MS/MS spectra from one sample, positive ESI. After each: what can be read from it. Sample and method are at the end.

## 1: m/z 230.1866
* 60.0814 [0.10] <C3H10N+ (C8H14N2O2 lost)>
* 70.0657 [0.34] <C4H8N+ (C7H16N2O2 lost)>
* 72.0813 [0.09] <C4H10N+ (C7H14N2O2 lost)>
* 84.0812 [0.15] <C5H10N+ (C6H14N2O2 lost)>
* 85.0288 [0.55] <C4H5O2+ (C7H19N3 lost)>
* 100.0760 [1.00] <C5H10NO+ (C6H14N2O lost)>
* 114.0915 [0.09] <C6H12NO+ (C5H12N2O lost)>
* 127.0323 [0.07]
* 142.0861 [0.07] <C7H12NO2+ (C4H12N2 lost)>
* 230.1859 [0.58] <precursor>
Call: Tentative composition C11H24N3O2+. Estimated probability 0.88. It comes off at 0.4 min.
Candidates for C11H24N3O2 [M]+, with the chance of each: 0.14 CC(=O)NCCCCNC(=O)C[N+](C)(C)C (in silico); 0.86 none of these

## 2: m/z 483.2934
* 70.0657 [1.00] <C4H8N+>
* 84.0812 [0.23] <C5H10N+>
* 130.0499 [0.21] <C5H8NO3+>
* 131.0451 [0.21] <C4H7N2O3+>
* 141.1022 [0.25] <C7H13N2O+>
* 177.0327 [0.39]
* 231.0430 [0.31]
* 244.1651 [0.29]
* 355.0733 [0.63]
* 483.2924 [0.50] <precursor>
Call: Ion C22H39N6O6+, likely [M+H]+ of C22H38N6O6; structure open. Class: Polypeptides. Estimated probability 0.94. It comes off at 0.4 min.
Candidates for C22H38N6O6 [M+H]+, with the chance of each: 0.22 CC(N)C(=O)N1CCCC1C(=O)NC(C)C(=O)N1CCCC1C(=O)NC(CCCCN)C(=O)O (in silico); 0.78 none of these

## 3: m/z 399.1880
* 70.0657 [1.00] <C4H8N+>
* 74.0064 [0.19]
* 84.0449 [0.15] <C4H6NO+>
* 84.0812 [0.22] <C5H10N+>
* 110.0715 [0.15] <C5H8N3+>
* 129.1023 [0.10] <C6H13N2O+>
* 132.0767 [0.21] <C4H10N3O2+>
* 165.9990 [0.10] <C3H4NO7+>
* 187.1077 [0.32] <C8H15N2O3+>
* 269.0257 [0.11]
Call: Ion C17H27N4O7+, likely [M+H]+ of C17H26N4O7; structure open. Estimated probability 0.94. It comes off at 0.5 min.

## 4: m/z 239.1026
* 70.0657 [0.24] <C4H8N+ (C7H7NO4 lost)>
* 72.0813 [0.28] <C4H10N+ (C7H5NO4 lost)>
* 84.0812 [0.41] <C5H10N+ (C6H5NO4 lost)>
* 86.0968 [0.36] <C5H12N+ (C6H3NO4 lost)>
* 119.0493 [0.17] <C8H7O+ (C3H8N2O3 lost)>
* 123.0441 [0.19] <C7H7O2+ (C4H8N2O2 lost)>
* 136.0756 [1.00] <C8H10NO+ (C3H5NO3 lost)>
* 165.0544 [0.35] <C9H9O3+ (C2H6N2O lost)>
* 182.0811 [0.48] <C9H12NO3+ (C2H3NO lost)>
* 193.0969 [0.31] <C10H13N2O2+ (CH2O2 lost)>
Call: Tentative: Gly-Tyr (C11H14N2O4, [M+H]+), NCC(=O)NC(Cc1ccc(O)cc1)C(=O)O, or a close isomer. (Organic acids and derivatives / Carboxylic acids and derivatives). It comes off at 0.5 min.

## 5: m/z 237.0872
* 70.0657 [0.91] <C4H8N+ (C7H5NO4 lost)>
* 72.0813 [0.46]
* 84.0812 [0.98] <C5H10N+ (C6H3NO4 lost)>
* 94.0655 [0.45] <C6H8N+ (C5H5NO4 lost)>
* 118.0652 [0.50] <C8H8N+ (C3H5NO4 lost)>
* 129.1022 [0.37]
* 136.0756 [0.93] <C8H10NO+ (C3H3NO3 lost)>
* 146.0599 [1.00] <C9H8NO+ (C2H5NO3 lost)>
* 174.0548 [0.70] <C10H8NO2+ (CH5NO2 lost)>
* 192.0655 [0.67] <C10H10NO3+ (CH3NO lost)>
Call: The ion is C11H13N2O4+. Estimated probability 0.94. It comes off at 0.7 min.
Candidates for C11H12N2O4 [M+H]+, with the chance of each: 0.30 Formylkynurenine, NC(CC(=O)c1ccccc1NC=O)C(=O)O; 0.70 none of these

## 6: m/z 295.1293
* 67.0549 [0.14] <C5H7+>
* 69.0705 [0.21] <C5H9+>
* 70.0657 [0.25] <C4H8N+>
* 81.0703 [0.19] <C6H9+>
* 84.0449 [0.39] <C4H6NO+>
* 84.0812 [0.20] <C5H10N+>
* 86.0969 [0.33] <C5H12N+>
* 95.0859 [0.17] <C7H11+>
* 120.0809 [1.00] <C8H10N+ phenylalanine immonium>
* 166.0861 [0.47] <C9H12NO2+ (piece *NC(Cc1ccccc1)C(=O)O)>
Call: [M+H]+ of C14H18N2O5: Glutamylphenylalanine, NC(CCC(=O)NC(Cc1ccccc1)C(=O)O)C(=O)O. Class: Carboxylic acids and derivatives. Estimated probability 1.00. It comes off at 1.8 min.
Candidates for C14H18N2O5 [M+H]+, with the chance of each: 1.00 Glutamylphenylalanine, NC(CCC(=O)NC(Cc1ccccc1)C(=O)O)C(=O)O; 0.00 none of these

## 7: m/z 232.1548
* 55.0549 [0.10] <C4H7+ (C7H15NO4 lost)>
* 70.0657 [0.14] <C4H8N+ (C7H14O4 lost)>
* 72.0813 [1.00] <C4H10N+ (C7H12O4 lost)>
* 73.0846 [0.04]
* 74.0605 [0.08] <C3H8NO+ (C8H14O3 lost)>
* 84.0812 [0.08] <C5H10N+ (C6H12O4 lost)>
* 85.0288 [0.33] <C4H5O2+ (C7H17NO2 lost)>
* 86.0968 [0.24] <C5H12N+ (C6H10O4 lost)>
* 132.1018 [0.10] <C6H14NO2+ (C5H8O2 lost)>
* 232.1538 [0.08] <precursor>
Call: The ion is C11H22NO4+. Class: Fatty Acyls. Estimated probability 1.00. It comes off at 2.0 min.

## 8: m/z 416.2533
* 56.0502 [0.07] <C3H6N+>
* 70.0657 [1.00] <C4H8N+>
* 72.0813 [0.27] <C4H10N+>
* 84.0448 [0.14] <C4H6NO+>
* 84.0812 [0.34] <C5H10N+>
* 86.0968 [0.55] <C5H12N+>
* 110.0715 [0.12] <C5H8N3+>
* 120.0809 [0.12] <C8H10N+>
* 129.1022 [0.20] <C6H13N2O+>
* 200.1392 [0.08] <C9H18N3O2+>
Call: Ion C18H34N5O6+, likely [M+H]+ of C18H33N5O6; structure open. Class: Polypeptides. Estimated probability 0.93. It comes off at 2.2 min.

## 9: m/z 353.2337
* 55.0550 [0.76] <C4H7+>
* 71.0861 [0.22] <C5H11+>
* 83.0496 [0.54] <C5H7O+>
* 91.0546 [0.31] <C7H7+>
* 93.0703 [0.25] <C7H9+>
* 101.0600 [0.94] <C5H9O2+>
* 111.0443 [1.00] <C6H7O2+>
* 129.0547 [0.34] <C6H9O3+>
* 181.0859 [0.26] <C10H13O3+ (C10H20O2 lost)>
* 317.2106 [0.35] <C20H29O3+ (2 H2O lost)>
Call: Tentative composition C20H33O5+. Estimated probability 0.80. It comes off at 2.5 min.

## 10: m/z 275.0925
* 81.0703 [0.20] <C6H9+ (C9H6O5 lost)>
* 91.0546 [0.24] <C7H7+ (C8H8O5 lost)>
* 121.0649 [0.81] <C8H9O+ (C7H6O4 lost)>
* 123.0441 [0.33] <C7H7O2+ (C8H8O3 lost)>
* 137.0457 [1.00] <C4H9O5+ (C11H6 lost)>
* 137.0596 [0.42] <C8H9O2+ (C7H6O3 lost)>
* 147.0440 [0.45] <C9H7O2+ (C6H8O3 lost)>
* 149.0596 [0.85] <C9H9O2+ (C6H6O3 lost)>
* 165.0546 [0.38] <C9H9O3+ (C6H6O2 lost)>
* 275.0911 [0.30] <precursor>
Call: Ion C15H15O5+, likely [M+H]+ of C15H14O5; structure open. Estimated probability 0.97. It comes off at 2.6 min.
Candidates for C15H14O5 [M+H]+, with the chance of each: 0.18 3'-Hydroxy-O-desmethylangolensin, CC(C(=O)c1ccc(O)c(O)c1O)c1ccc(O)cc1; 0.17 5'-Hydroxy-O-desmethylangolensin, CC(C(=O)c1cc(O)c(O)cc1O)c1ccc(O)cc1; 0.05 6'-Hydroxy-O-desmethylangolensin, CC(C(=O)c1c(O)cc(O)cc1O)c1ccc(O)cc1; 0.04 2,5-dihydroxy-4-[1-(4-hydroxyphenyl)ethyl]benzoic acid, CC(c1ccc(O)cc1)c1cc(O)c(C(=O)O)cc1O; 0.56 none of these

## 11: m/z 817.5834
* 86.0960 [0.13]
* 105.0702 [0.11] <C8H9+>
* 145.1010 [0.11] <C11H13+>
* 159.1169 [0.11] <C12H15+>
* 184.0733 [0.30]
* 213.1637 [0.11] <C16H21+>
* 355.2627 [1.00] <C24H35O2+>
* 356.2661 [0.22]
* 373.2733 [0.68] <C24H37O3+>
* 374.2768 [0.17]
Call: [2M+H]+, C24H40O5, CC(CCC(=O)O)C1CCC2C3C(O)CC4CC(O)CCC4(C)C3CC(O)C12C, cholic acid [level 2]. (Lipids and lipid-like molecules > Steroids and steroid derivatives). It comes off at 2.7 min.

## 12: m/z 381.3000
* 67.0548 [0.89] <C5H7+>
* 79.0547 [0.40] <C6H7+>
* 81.0704 [1.00] <C6H9+>
* 93.0702 [0.70] <C7H9+>
* 95.0858 [0.85] <C7H11+>
* 107.0858 [0.41] <C8H11+>
* 109.1013 [0.35] <C8H13+>
* 121.1012 [0.37] <C9H13+>
* 289.2521 [0.67] <C20H33O+ (C3H8O3 lost)>
* 381.2983 [0.53] <precursor>
Call: Level 3: related to MG 18:3, with +C2H4 (+28.0313 Da). Ion C23H41O4+, neutral C23H40O4. Likely change: C2H4 more (chain two carbons longer, or two methyls). The scaffold is a hypothesis. It comes off at 3.2 min.

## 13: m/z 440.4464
* 57.0706 [0.34] <C4H9+>
* 69.0705 [0.08] <C5H9+>
* 71.0861 [0.18] <C5H11+>
* 85.1017 [0.09] <C6H13+>
* 95.0858 [0.11] <C7H11+>
* 226.2526 [0.68] <C15H32N+>
* 227.2562 [0.11]
* 241.2156 [0.54] <C15H29O2+ (C13H29N lost)>
* 244.2630 [0.18] <C15H34NO+ (C13H24O lost)>
* 440.4450 [1.00] <precursor>
Call: Ion C28H58NO2+, likely [M+H]+ of C28H57NO2; structure open. Class: Fatty Acyls. Estimated probability 0.96. It comes off at 3.6 min.

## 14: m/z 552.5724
* 55.0550 [0.16] <C4H7+>
* 57.0706 [0.27] <C4H9+>
* 60.0451 [0.26] <C2H6NO+>
* 69.0705 [0.22] <C5H9+>
* 71.0861 [0.18] <C5H11+>
* 268.2992 [1.00] <C18H38N+>
* 269.3027 [0.16]
* 284.2941 [0.25] <C18H38NO+>
* 534.5606 [0.23] <C36H72NO+ (H2O lost)>
* 550.6288 [0.22]
Call: Ion C36H74NO2+, likely [M+H]+ of C36H73NO2; structure open. Estimated probability 0.85. It comes off at 4.8 min.
Candidates for C36H73NO2 [M+H]+, with the chance of each: 0.06 N-(12-hydroxyoctadecyl)octadecanamide, CCCCCCCCCCCCCCCCCC(=O)NCCCCCCCCCCCC(O)CCCCCC; 0.05 N-[(2S,3R)-3-hydroxyoctadecan-2-yl]octadecanamide, CCCCCCCCCCCCCCCCCC(=O)NC(C)C(O)CCCCCCCCCCCCCCC; 0.04 N-(1-hydroxyoctadecan-2-yl)octadecanamide, CCCCCCCCCCCCCCCCCC(=O)NC(CO)CCCCCCCCCCCCCCCC; 0.85 none of these

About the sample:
Species: Mus musculus
Mass spectrometer: Q Exactive Plus
This injection: health: acute Chagas disease (T. cruzi infected); intestine segment position: B; time: 10 days of treatment; material: large intestine tissue; treatment: carnitine
Project: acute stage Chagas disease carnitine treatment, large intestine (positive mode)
